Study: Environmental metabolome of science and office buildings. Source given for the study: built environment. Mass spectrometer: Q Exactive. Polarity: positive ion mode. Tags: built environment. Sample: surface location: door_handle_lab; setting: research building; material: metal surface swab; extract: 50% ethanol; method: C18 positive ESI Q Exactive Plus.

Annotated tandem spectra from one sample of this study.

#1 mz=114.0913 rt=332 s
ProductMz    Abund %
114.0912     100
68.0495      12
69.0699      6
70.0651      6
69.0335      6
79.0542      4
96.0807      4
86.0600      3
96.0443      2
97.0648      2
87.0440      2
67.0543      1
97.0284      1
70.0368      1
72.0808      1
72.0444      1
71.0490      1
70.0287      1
The ion is C6H12NO+.
Peaks: 67.0543 C5H7+ loss of CH5NO; 68.0495 C4H6N+ loss of C2H6O; 69.0335 C4H5O+ loss of C2H7N; 69.0699 C5H9+ loss of CH3NO; 70.0287 C3H4NO+ loss of C3H8; 70.0651 C4H8N+ loss of C2H4O; 71.0490 C4H7O+ loss of C2H5N; 72.0444 C3H6NO+ loss of C3H6; 72.0808 C4H10N+ loss of C2H2O; 79.0542 C6H7+ loss of H2O + NH3; 86.0600 C4H8NO+ loss of C2H4; 96.0807 C6H10N+ loss of H2O; 97.0648 C6H9O+ loss of NH3; 114.0912 C6H12NO+ precursor

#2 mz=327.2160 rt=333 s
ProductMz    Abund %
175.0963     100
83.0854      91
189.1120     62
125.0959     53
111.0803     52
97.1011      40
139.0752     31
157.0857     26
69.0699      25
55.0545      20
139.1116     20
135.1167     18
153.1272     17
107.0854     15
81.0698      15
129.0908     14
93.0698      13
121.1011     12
Best ion formula, uncertain: C18H31O5+.
Peaks: 55.0545 C4H7+; 69.0699 C5H9+; 81.0698 C6H9+; 83.0854 C6H11+; 93.0698 C7H9+; 97.1011 C7H13+; 107.0854 C8H11+; 111.0803 C7H11O+; 121.1011 C9H13+; 125.0959 C8H13O+; 129.0908 C7H13O2+; 135.1167 C10H15+; 139.0752 C8H11O2+; 139.1116 C9H15O+; 153.1272 C10H17O+; 157.0857 C8H13O3+; 175.0963 C8H15O4+; 189.1120 C9H17O4+

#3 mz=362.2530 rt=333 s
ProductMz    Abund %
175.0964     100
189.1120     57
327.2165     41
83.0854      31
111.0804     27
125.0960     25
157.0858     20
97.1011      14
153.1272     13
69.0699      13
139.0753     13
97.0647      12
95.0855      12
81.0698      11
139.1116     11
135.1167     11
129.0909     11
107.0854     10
Likely formula C18H32O6 ([M+NH4]+, ion C18H36NO6+).
Peaks: 69.0699 C5H9+; 81.0698 C6H9+; 83.0854 C6H11+; 95.0855 C7H11+; 97.0647 C6H9O+; 97.1011 C7H13+; 107.0854 C8H11+; 111.0804 C7H11O+; 125.0960 C8H13O+; 129.0909 C7H13O2+; 135.1167 C10H15+; 139.0753 C8H11O2+; 139.1116 C9H15O+; 153.1272 C10H17O+; 157.0858 C8H13O3+; 175.0964 C8H15O4+; 189.1120 C9H17O4+; 327.2165 C18H31O5+ loss of H2O + NH3

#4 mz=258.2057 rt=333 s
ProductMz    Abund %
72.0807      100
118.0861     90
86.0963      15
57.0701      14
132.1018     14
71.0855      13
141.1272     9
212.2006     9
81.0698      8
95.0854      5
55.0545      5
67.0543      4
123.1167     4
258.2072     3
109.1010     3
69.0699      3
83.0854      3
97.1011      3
C14H27NO3, [M+H]+, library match (level 2). SMILES CCCCCCCCC(=O)NC(CCC)C(=O)O.
Peaks: 55.0545 C4H7+; 57.0701 C4H9+ from *CCCC; 67.0543 C5H7+; 69.0699 C5H9+; 71.0855 C5H11+ from *CCCCC; 72.0807 C4H10N+; 81.0698 C6H9+; 83.0854 C6H11+; 86.0963 C5H12N+; 95.0854 C7H11+; 97.1011 C7H13+; 109.1010 C8H13+; 118.0861 C5H12NO2+ from *NC(CCC)C(=O)O; 123.1167 C9H15+; 132.1018 C6H14NO2+; 141.1272 C9H17O+ from *C(=O)CCCCCCCC; 212.2006 C13H26NO+ loss of CH2O2; 258.2072 C14H28NO3+ precursor

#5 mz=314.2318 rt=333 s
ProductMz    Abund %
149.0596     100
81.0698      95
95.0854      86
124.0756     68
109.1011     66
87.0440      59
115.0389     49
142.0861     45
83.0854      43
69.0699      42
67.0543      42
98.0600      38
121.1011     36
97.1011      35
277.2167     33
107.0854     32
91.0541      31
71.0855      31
The ion is C17H32NO4+.
Peaks: 67.0543 C5H7+; 69.0699 C5H9+; 71.0855 C5H11+; 81.0698 C6H9+; 83.0854 C6H11+; 87.0440 C4H7O2+; 91.0541 C7H7+; 95.0854 C7H11+; 97.1011 C7H13+; 98.0600 C5H8NO+; 107.0854 C8H11+; 109.1011 C8H13+; 115.0389 C5H7O3+; 121.1011 C9H13+; 124.0756 C7H10NO+; 142.0861 C7H12NO2+; 149.0596 C9H9O2+

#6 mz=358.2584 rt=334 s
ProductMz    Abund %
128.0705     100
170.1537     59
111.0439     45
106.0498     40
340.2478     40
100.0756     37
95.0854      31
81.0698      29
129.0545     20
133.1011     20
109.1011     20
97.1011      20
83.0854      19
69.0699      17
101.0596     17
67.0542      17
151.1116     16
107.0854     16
The ion is C19H36NO5+.
Peaks: 67.0542 C5H7+; 69.0699 C5H9+; 81.0698 C6H9+; 83.0854 C6H11+; 95.0854 C7H11+; 97.1011 C7H13+; 101.0596 C5H9O2+; 107.0854 C8H11+; 109.1011 C8H13+; 111.0439 C6H7O2+; 129.0545 C6H9O3+; 133.1011 C10H13+; 151.1116 C10H15O+; 170.1537 C10H20NO+; 340.2478 C19H34NO4+ loss of H2O

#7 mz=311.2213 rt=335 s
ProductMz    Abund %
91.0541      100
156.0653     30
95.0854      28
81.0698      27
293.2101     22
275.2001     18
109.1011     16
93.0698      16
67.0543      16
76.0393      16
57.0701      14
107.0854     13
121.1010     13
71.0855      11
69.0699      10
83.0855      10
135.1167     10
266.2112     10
The ion is C18H31O4+.
Peaks: 57.0701 C4H9+; 67.0543 C5H7+; 69.0699 C5H9+; 71.0855 C5H11+; 81.0698 C6H9+; 83.0855 C6H11+; 91.0541 C7H7+; 93.0698 C7H9+; 95.0854 C7H11+; 107.0854 C8H11+; 109.1011 C8H13+; 121.1010 C9H13+; 135.1167 C10H15+; 275.2001 C18H27O2+ loss of 2 H2O; 293.2101 C18H29O3+ loss of H2O

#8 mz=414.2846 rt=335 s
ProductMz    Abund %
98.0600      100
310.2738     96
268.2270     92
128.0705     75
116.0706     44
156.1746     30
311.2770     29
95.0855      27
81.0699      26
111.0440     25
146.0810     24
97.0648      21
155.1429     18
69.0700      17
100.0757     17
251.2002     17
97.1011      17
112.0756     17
Best ion formula, uncertain: C22H40NO6+.
Peaks: 69.0700 C5H9+; 81.0699 C6H9+; 95.0855 C7H11+; 97.0648 C6H9O+; 97.1011 C7H13+; 98.0600 C5H8NO+; 100.0757 C5H10NO+; 111.0440 C6H7O2+; 112.0756 C6H10NO+; 116.0706 C5H10NO2+; 128.0705 C6H10NO2+; 146.0810 C6H12NO3+; 155.1429 C10H19O+; 156.1746 C10H22N+; 251.2002 C16H27O2+; 268.2270 C16H30NO2+; 310.2738 C19H36NO2+

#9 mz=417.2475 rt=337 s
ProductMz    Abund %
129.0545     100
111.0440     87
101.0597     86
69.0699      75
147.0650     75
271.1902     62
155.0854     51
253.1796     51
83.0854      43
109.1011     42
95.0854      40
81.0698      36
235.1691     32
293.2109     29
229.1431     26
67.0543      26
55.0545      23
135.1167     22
The ion is C21H37O8+.
Peaks: 55.0545 C4H7+; 67.0543 C5H7+; 69.0699 C5H9+; 81.0698 C6H9+; 83.0854 C6H11+; 95.0854 C7H11+; 101.0597 C5H9O2+; 109.1011 C8H13+; 111.0440 C6H7O2+; 129.0545 C6H9O3+; 135.1167 C10H15+; 147.0650 C6H11O4+; 155.0854 C12H11+; 229.1431 C12H21O4+; 235.1691 C15H23O2+; 253.1796 C15H25O3+; 271.1902 C15H27O4+; 293.2109 C18H29O3+

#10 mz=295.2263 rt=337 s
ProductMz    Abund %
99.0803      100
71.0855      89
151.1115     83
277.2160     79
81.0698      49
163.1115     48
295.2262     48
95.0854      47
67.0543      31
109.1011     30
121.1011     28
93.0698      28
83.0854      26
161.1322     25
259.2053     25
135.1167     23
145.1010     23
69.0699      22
The ion is C18H31O3+.
Peaks: 67.0543 C5H7+; 69.0699 C5H9+; 71.0855 C5H11+; 81.0698 C6H9+; 83.0854 C6H11+; 93.0698 C7H9+; 95.0854 C7H11+; 99.0803 C6H11O+; 109.1011 C8H13+; 121.1011 C9H13+; 135.1167 C10H15+; 145.1010 C11H13+; 151.1115 C10H15O+; 161.1322 C12H17+; 163.1115 C11H15O+; 259.2053 C18H27O+ loss of 2 H2O; 277.2160 C18H29O2+ loss of H2O; 295.2262 C18H31O3+ precursor

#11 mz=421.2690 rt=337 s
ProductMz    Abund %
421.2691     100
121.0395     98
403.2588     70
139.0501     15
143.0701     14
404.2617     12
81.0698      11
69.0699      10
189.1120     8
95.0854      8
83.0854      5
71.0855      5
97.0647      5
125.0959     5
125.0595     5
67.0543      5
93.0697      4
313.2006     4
Precursor ion composition C23H37N2O5+; no structure assigned.
Peaks: 67.0543 C5H7+; 69.0699 C5H9+; 71.0855 C5H11+; 81.0698 C6H9+; 83.0854 C6H11+; 93.0697 C7H9+; 95.0854 C7H11+; 97.0647 C6H9O+; 121.0395 C6H5N2O+; 125.0595 C7H9O2+; 125.0959 C8H13O+; 139.0501 C6H7N2O2+; 143.0701 C7H11O3+; 189.1120 C9H17O4+; 313.2006 C17H29O5+; 403.2588 C23H35N2O4+ loss of H2O; 421.2691 C23H37N2O5+ precursor

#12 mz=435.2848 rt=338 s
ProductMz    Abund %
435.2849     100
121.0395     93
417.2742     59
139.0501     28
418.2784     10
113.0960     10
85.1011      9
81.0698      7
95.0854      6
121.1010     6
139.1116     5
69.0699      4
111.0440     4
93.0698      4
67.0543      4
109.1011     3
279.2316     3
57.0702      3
Level 4: C24H39N2O5+.
Peaks: 69.0699 C5H9+; 81.0698 C6H9+; 85.1011 C6H13+; 93.0698 C7H9+; 95.0854 C7H11+; 111.0440 C6H7O2+; 113.0960 C7H13O+; 121.0395 C6H5N2O+; 121.1010 C9H13+; 139.0501 C6H7N2O2+; 139.1116 C9H15O+; 417.2742 C24H37N2O4+ loss of H2O; 435.2849 C24H39N2O5+ precursor

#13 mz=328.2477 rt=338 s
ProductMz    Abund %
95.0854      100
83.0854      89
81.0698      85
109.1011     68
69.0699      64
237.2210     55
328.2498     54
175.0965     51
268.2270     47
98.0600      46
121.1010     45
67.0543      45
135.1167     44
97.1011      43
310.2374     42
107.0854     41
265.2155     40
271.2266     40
Likely formula C18H33NO4 ([M+H]+, ion C18H34NO4+).
Peaks: 67.0543 C5H7+; 69.0699 C5H9+; 81.0698 C6H9+; 83.0854 C6H11+; 95.0854 C7H11+; 97.1011 C7H13+; 98.0600 C5H8NO+; 107.0854 C8H11+; 109.1011 C8H13+; 121.1010 C9H13+; 135.1167 C10H15+; 175.0965 C8H15O4+; 237.2210 C16H29O+ loss of C2H5NO3; 265.2155 C17H29O2+ loss of CH5NO2; 268.2270 C16H30NO2+ loss of C2H4O2; 271.2266 C16H31O3+ loss of C2H3NO; 310.2374 C18H32NO3+ loss of H2O; 328.2498 C18H34NO4+ precursor
Ranked candidates for C18H33NO4 [M+H]+: 2-(2-oxohexadecanoylamino)acetic acid, CCCCCCCCCCCCCCC(=O)C(=O)NCC(=O)O (8%); 10-nitrooleic acid, CCCCCCCCC(=CCCCCCCCC(=O)O)[N+](=O)[O-] (4%); not listed (88%)

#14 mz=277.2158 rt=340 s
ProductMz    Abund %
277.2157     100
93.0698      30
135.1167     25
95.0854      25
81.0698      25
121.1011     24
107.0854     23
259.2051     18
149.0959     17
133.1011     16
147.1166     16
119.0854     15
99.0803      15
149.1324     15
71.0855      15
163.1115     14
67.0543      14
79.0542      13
The ion is C18H29O2+. May be an in-source fragment.
Peaks: 67.0543 C5H7+; 71.0855 C5H11+; 79.0542 C6H7+; 81.0698 C6H9+; 93.0698 C7H9+; 95.0854 C7H11+; 99.0803 C6H11O+; 107.0854 C8H11+; 119.0854 C9H11+; 121.1011 C9H13+; 133.1011 C10H13+; 135.1167 C10H15+; 147.1166 C11H15+; 149.0959 C10H13O+; 149.1324 C11H17+; 163.1115 C11H15O+; 259.2051 C18H27O+ loss of H2O; 277.2157 C18H29O2+ precursor

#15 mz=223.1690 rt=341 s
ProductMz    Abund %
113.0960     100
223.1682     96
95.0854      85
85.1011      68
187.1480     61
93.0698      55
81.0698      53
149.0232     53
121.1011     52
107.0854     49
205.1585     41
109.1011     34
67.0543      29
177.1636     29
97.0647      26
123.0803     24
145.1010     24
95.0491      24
Likely formula C14H22O2 ([M+H]+, ion C14H23O2+).
Peaks: 67.0543 C5H7+; 81.0698 C6H9+; 85.1011 C6H13+; 93.0698 C7H9+; 95.0491 C6H7O+; 95.0854 C7H11+; 97.0647 C6H9O+; 107.0854 C8H11+; 109.1011 C8H13+; 113.0960 C7H13O+; 121.1011 C9H13+; 123.0803 C8H11O+; 145.1010 C11H13+ loss of C3H10O2; 177.1636 C13H21+ loss of CH2O2; 187.1480 C14H19+ loss of 2 H2O; 205.1585 C14H21O+ loss of H2O; 223.1682 C14H23O2+ precursor

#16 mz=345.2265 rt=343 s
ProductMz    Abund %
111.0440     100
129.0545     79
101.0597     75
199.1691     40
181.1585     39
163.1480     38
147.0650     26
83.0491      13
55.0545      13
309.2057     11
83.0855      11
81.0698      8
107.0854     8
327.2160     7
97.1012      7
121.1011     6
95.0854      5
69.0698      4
Likely formula C18H32O6 ([M+H]+, ion C18H33O6+).
Peaks: 55.0545 C4H7+; 69.0698 C5H9+; 81.0698 C6H9+; 83.0491 C5H7O+; 83.0855 C6H11+; 95.0854 C7H11+; 97.1012 C7H13+; 101.0597 C5H9O2+; 107.0854 C8H11+; 111.0440 C6H7O2+; 121.1011 C9H13+; 129.0545 C6H9O3+; 147.0650 C6H11O4+; 163.1480 C12H19+; 181.1585 C12H21O+; 199.1691 C12H23O2+; 309.2057 C18H29O4+ loss of 2 H2O; 327.2160 C18H31O5+ loss of H2O
Ranked candidates for C18H32O6 [M+H]+: O=C(O)CCCCCCCCCCCOC(=O)CCCCC(=O)O (in silico) (12%); not listed (88%)

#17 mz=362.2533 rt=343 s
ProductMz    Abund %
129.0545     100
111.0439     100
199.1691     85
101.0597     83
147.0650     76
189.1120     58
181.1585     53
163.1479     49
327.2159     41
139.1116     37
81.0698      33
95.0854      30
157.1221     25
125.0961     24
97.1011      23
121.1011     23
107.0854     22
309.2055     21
Likely formula C18H32O6 ([M+NH4]+, ion C18H36NO6+). Class: Fatty Acyls.
Peaks: 81.0698 C6H9+; 95.0854 C7H11+; 97.1011 C7H13+; 101.0597 C5H9O2+; 107.0854 C8H11+; 111.0439 C6H7O2+; 121.1011 C9H13+; 125.0961 C8H13O+; 129.0545 C6H9O3+; 139.1116 C9H15O+; 147.0650 C6H11O4+; 157.1221 C9H17O2+; 163.1479 C12H19+; 181.1585 C12H21O+; 189.1120 C9H17O4+; 199.1691 C12H23O2+; 309.2055 C18H29O4+ loss of 2 H2O + NH3; 327.2159 C18H31O5+ loss of H2O + NH3
Ranked candidates for C18H32O6 [M+NH4]+: O=C(O)CCCCCCCCCCCOC(=O)CCCCC(=O)O (in silico) (12%); not listed (88%)

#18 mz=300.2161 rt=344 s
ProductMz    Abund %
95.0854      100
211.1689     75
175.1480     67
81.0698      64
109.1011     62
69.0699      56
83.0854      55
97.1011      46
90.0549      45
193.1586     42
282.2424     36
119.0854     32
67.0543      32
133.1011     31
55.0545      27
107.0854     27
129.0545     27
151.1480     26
Likely formula C16H29NO4 ([M+H]+, ion C16H30NO4+).
Peaks: 55.0545 C4H7+; 67.0543 C5H7+; 69.0699 C5H9+; 81.0698 C6H9+; 83.0854 C6H11+; 90.0549 C3H8NO2+; 95.0854 C7H11+; 97.1011 C7H13+; 107.0854 C8H11+; 109.1011 C8H13+; 119.0854 C9H11+; 129.0545 C6H9O3+; 133.1011 C10H13+; 151.1480 C11H19+; 175.1480 C13H19+; 193.1586 C13H21O+; 211.1689 C13H23O2+ loss of C3H7NO2
Ranked candidates for C16H29NO4 [M+H]+: CCCCCCCCCCC(=O)CC(=O)NC(C)C(=O)O (in silico) (10%); not listed (90%)

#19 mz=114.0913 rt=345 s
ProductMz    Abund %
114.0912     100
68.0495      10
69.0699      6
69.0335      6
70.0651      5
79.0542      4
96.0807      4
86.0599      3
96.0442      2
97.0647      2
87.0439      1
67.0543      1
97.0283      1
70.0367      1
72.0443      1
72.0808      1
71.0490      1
The ion is C6H12NO+.
Peaks: 67.0543 C5H7+ loss of CH5NO; 68.0495 C4H6N+ loss of C2H6O; 69.0335 C4H5O+ loss of C2H7N; 69.0699 C5H9+ loss of CH3NO; 70.0651 C4H8N+ loss of C2H4O; 71.0490 C4H7O+ loss of C2H5N; 72.0443 C3H6NO+ loss of C3H6; 72.0808 C4H10N+ loss of C2H2O; 79.0542 C6H7+ loss of H2O + NH3; 86.0599 C4H8NO+ loss of C2H4; 96.0807 C6H10N+ loss of H2O; 97.0647 C6H9O+ loss of NH3; 114.0912 C6H12NO+ precursor

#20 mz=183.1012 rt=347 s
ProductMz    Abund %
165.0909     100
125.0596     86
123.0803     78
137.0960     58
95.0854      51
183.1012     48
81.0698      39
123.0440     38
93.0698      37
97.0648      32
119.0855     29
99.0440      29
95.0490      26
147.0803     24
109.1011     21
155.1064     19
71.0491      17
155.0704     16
The ion is C10H15O3+.
Peaks: 71.0491 C4H7O+; 81.0698 C6H9+; 93.0698 C7H9+ loss of C3H6O3; 95.0490 C6H7O+ loss of C4H8O2; 95.0854 C7H11+ loss of C3H4O3; 97.0648 C6H9O+ loss of C4H6O2; 99.0440 C5H7O2+ loss of C5H8O; 109.1011 C8H13+ loss of C2H2O3; 119.0855 C9H11+ loss of CH2O2 + H2O; 123.0440 C7H7O2+ loss of C3H8O; 123.0803 C8H11O+ loss of C2H4O2; 125.0596 C7H9O2+ loss of C3H6O; 137.0960 C9H13O+ loss of CH2O2; 147.0803 C10H11O+ loss of 2 H2O; 155.0704 C8H11O3+ loss of C2H4; 155.1064 C9H15O2+ loss of CO; 165.0909 C10H13O2+ loss of H2O; 183.1012 C10H15O3+ precursor

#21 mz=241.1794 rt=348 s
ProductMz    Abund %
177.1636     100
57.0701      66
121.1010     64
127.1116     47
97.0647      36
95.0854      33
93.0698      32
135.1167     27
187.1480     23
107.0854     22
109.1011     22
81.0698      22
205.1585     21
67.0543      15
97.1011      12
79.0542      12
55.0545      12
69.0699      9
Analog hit: 8-hydroxy-8-(3-octyloxiran-2-yl)octanoic acid | CCCCCCCCC1OC1C(O)CCCCCCC(=O)O | [M+H-H2O]+ | delta -56.0626 | -C4H8. That gives C14H25O3+. The scaffold is a hypothesis.
Peaks: 55.0545 C4H7+; 57.0701 C4H9+; 67.0543 C5H7+; 69.0699 C5H9+; 79.0542 C6H7+; 81.0698 C6H9+; 93.0698 C7H9+; 95.0854 C7H11+; 97.0647 C6H9O+; 97.1011 C7H13+; 107.0854 C8H11+; 109.1011 C8H13+; 121.1010 C9H13+; 135.1167 C10H15+; 177.1636 C13H21+ loss of CH2O2 + H2O; 187.1480 C14H19+ loss of 3 H2O; 205.1585 C14H21O+ loss of 2 H2O

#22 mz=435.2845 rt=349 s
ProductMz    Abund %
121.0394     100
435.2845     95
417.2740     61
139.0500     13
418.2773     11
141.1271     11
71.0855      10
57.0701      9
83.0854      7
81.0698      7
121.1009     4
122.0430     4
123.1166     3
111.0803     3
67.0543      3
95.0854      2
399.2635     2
Formula only (level 4): ion C24H39N2O5+; adduct uncertain.
Peaks: 57.0701 C4H9+; 71.0855 C5H11+; 81.0698 C6H9+; 83.0854 C6H11+; 121.0394 C6H5N2O+; 139.0500 C6H7N2O2+; 141.1271 C9H17O+; 417.2740 C24H37N2O4+ loss of H2O; 435.2845 C24H39N2O5+ precursor

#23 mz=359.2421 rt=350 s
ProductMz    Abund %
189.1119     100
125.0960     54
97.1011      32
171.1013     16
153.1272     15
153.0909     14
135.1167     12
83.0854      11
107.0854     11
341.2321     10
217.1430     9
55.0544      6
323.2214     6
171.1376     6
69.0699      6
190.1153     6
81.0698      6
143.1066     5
Likely formula C19H34O6 ([M+H]+, ion C19H35O6+).
Peaks: 55.0544 C4H7+; 69.0699 C5H9+; 81.0698 C6H9+; 83.0854 C6H11+; 97.1011 C7H13+; 107.0854 C8H11+; 125.0960 C8H13O+; 135.1167 C10H15+; 143.1066 C8H15O2+; 153.0909 C9H13O2+; 153.1272 C10H17O+; 171.1013 C9H15O3+; 171.1376 C10H19O2+; 189.1119 C9H17O4+; 217.1430 C11H21O4+; 323.2214 C19H31O4+ loss of 2 H2O; 341.2321 C19H33O5+ loss of H2O

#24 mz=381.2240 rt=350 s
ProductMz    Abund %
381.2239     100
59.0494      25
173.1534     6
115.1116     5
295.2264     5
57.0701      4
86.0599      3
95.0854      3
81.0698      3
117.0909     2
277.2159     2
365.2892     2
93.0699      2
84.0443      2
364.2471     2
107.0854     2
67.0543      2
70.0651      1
The ion is C19H34NaO6+. Another ion of the same compound would help confirm this.
Peaks: 57.0701 C4H9+; 59.0494 C3H7O+; 67.0543 C5H7+; 81.0698 C6H9+; 93.0699 C7H9+; 95.0854 C7H11+; 107.0854 C8H11+; 115.1116 C7H15O+; 117.0909 C6H13O2+; 173.1534 C10H21O2+; 277.2159 C18H29O2+; 295.2264 C18H31O3+ loss of CH3NaO3; 381.2239 C19H34NaO6+ precursor

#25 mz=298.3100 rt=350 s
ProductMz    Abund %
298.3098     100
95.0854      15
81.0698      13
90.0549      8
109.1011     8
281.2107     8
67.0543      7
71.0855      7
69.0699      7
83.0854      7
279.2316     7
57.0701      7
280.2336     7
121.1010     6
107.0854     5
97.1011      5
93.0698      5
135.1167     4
The ion is C19H40NO+.
Peaks: 57.0701 C4H9+; 67.0543 C5H7+; 69.0699 C5H9+; 71.0855 C5H11+; 81.0698 C6H9+; 83.0854 C6H11+; 93.0698 C7H9+; 95.0854 C7H11+; 97.1011 C7H13+; 107.0854 C8H11+; 109.1011 C8H13+; 121.1010 C9H13+; 135.1167 C10H15+; 298.3098 C19H40NO+ precursor

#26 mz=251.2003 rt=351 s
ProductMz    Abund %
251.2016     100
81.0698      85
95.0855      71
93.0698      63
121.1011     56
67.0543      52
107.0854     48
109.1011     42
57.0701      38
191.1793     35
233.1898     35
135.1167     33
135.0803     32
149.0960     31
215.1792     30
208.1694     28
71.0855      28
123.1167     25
The ion is C16H27O2+.
Peaks: 57.0701 C4H9+; 67.0543 C5H7+; 71.0855 C5H11+; 81.0698 C6H9+; 93.0698 C7H9+; 95.0855 C7H11+; 107.0854 C8H11+; 109.1011 C8H13+; 121.1011 C9H13+; 123.1167 C9H15+; 135.0803 C9H11O+; 135.1167 C10H15+; 149.0960 C10H13O+; 191.1793 C14H23+ loss of C2H4O2; 215.1792 C16H23+ loss of 2 H2O; 233.1898 C16H25O+ loss of H2O; 251.2016 C16H27O2+ precursor

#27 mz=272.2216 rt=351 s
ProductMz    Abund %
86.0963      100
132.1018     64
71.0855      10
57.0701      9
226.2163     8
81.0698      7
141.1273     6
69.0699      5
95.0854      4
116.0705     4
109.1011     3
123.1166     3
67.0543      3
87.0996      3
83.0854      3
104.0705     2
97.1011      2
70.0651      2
Likely formula C15H29NO3 ([M+H]+, ion C15H30NO3+).
Peaks: 57.0701 C4H9+; 69.0699 C5H9+; 71.0855 C5H11+; 81.0698 C6H9+; 86.0963 C5H12N+; 95.0854 C7H11+; 132.1018 C6H14NO2+; 141.1273 C9H17O+; 226.2163 C14H28NO+ loss of CH2O2
Ranked candidates for C15H29NO3 [M+H]+: Leu-C9:0, CCCCCCCCC(=O)NC(CC(C)C)C(=O)O (in silico) (12%); 4-methyl-2-(7-methyloctanoylamino)pentanoic acid, CC(C)CCCCCC(=O)NC(CC(C)C)C(=O)O (4%); not listed (84%)

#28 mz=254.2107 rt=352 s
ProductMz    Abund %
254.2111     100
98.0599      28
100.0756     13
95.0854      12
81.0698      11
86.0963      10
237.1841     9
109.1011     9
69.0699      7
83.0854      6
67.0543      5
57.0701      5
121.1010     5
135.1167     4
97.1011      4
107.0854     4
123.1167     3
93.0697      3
The ion is C15H28NO2+.
Peaks: 57.0701 C4H9+; 67.0543 C5H7+; 69.0699 C5H9+; 81.0698 C6H9+; 83.0854 C6H11+; 86.0963 C5H12N+; 93.0697 C7H9+; 95.0854 C7H11+; 97.1011 C7H13+; 98.0599 C5H8NO+; 100.0756 C5H10NO+; 107.0854 C8H11+; 109.1011 C8H13+; 121.1010 C9H13+; 123.1167 C9H15+; 135.1167 C10H15+; 237.1841 C15H25O2+ loss of NH3; 254.2111 C15H28NO2+ precursor

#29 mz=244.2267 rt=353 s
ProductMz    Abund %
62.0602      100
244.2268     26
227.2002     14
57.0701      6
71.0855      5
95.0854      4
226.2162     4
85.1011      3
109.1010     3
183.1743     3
[M+H]+, C14H29NO2, CCCCCCCCCCCC(=O)NCCO, N-lauroylethanolamine [level 2] Lipid shorthand: NAE 12:0. Chain isomers are possible.
Peaks: 57.0701 C4H9+; 62.0602 C2H8NO+; 71.0855 C5H11+; 95.0854 C7H11+; 109.1010 C8H13+; 183.1743 C12H23O+ loss of C2H7NO; 226.2162 C14H28NO+ loss of H2O; 227.2002 C14H27O2+ loss of NH3; 244.2268 C14H30NO2+ precursor
